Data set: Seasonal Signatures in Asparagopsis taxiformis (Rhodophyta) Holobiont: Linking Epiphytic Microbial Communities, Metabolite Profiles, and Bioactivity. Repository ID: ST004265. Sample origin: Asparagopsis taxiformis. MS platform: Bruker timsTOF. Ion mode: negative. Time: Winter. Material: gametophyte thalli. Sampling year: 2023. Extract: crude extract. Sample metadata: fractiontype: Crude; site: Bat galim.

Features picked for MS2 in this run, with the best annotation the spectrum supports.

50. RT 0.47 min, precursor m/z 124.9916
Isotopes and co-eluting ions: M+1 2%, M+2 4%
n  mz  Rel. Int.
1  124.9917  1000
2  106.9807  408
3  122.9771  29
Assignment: C2H5O4S-; most likely C2H6O4S as [M-H]-. No structure assigned.
Possible structures for C2H6O4S [M-H]- (probability): Isethionic acid, O=S(=O)(O)CCO (0.50) | 1-hydroxyethane-1-sulfonic acid, CC(O)S(=O)(=O)O (0.05) | none of these (0.45)
Fragment ions: m/z 106.9807 C2H3O3S- | m/z 124.9917 C2H5O4S- (precursor)

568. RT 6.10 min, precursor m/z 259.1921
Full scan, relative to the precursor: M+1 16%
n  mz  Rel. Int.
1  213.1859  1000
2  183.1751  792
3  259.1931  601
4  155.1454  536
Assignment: Ion formula C14H27O4-; adduct and structure open.
Fragment ions: m/z 183.1751 C12H23O- | m/z 213.1859 C13H25O2- | m/z 259.1931 C14H27O4- (precursor)

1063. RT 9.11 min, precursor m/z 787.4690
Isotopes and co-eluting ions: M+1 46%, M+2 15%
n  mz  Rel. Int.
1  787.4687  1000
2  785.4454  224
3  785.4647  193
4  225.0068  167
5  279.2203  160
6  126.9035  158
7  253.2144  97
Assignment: Level 3: SQDG 32:3 | C41H72O12S | [M-H]-. Only the total of carbons and double bonds is known.
Fragment ions: m/z 225.0068 C6H9O7S- | m/z 787.4687 C41H71O12S- (precursor)

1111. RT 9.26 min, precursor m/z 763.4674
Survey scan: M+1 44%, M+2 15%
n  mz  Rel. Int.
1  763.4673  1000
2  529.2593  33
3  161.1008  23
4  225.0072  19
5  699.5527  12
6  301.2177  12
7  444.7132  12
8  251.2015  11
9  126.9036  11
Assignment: Lipid: SQDG 30:1 (C39H72O12S, [M-H]-). Only the total of carbons and double bonds is known.
Fragment ions: m/z 161.1008 C8H17OS- | m/z 225.0072 C6H9O7S- | m/z 251.2015 C16H27O2- | m/z 301.2177 C20H29O2- | m/z 763.4673 C39H71O12S- (precursor)

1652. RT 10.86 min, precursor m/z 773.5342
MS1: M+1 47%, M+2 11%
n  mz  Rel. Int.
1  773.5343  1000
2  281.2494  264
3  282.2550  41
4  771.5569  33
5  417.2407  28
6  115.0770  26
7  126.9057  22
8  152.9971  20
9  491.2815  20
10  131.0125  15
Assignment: Lipid: PG 18:1_18:1 (C42H79O10P, [M-H]-).
Fragment ions: m/z 115.0770 C6H11O2- | m/z 131.0125 CH8O5P- | m/z 281.2494 C18H33O2- | m/z 417.2407 C21H38O6P- | m/z 773.5343 C42H78O10P- (precursor)
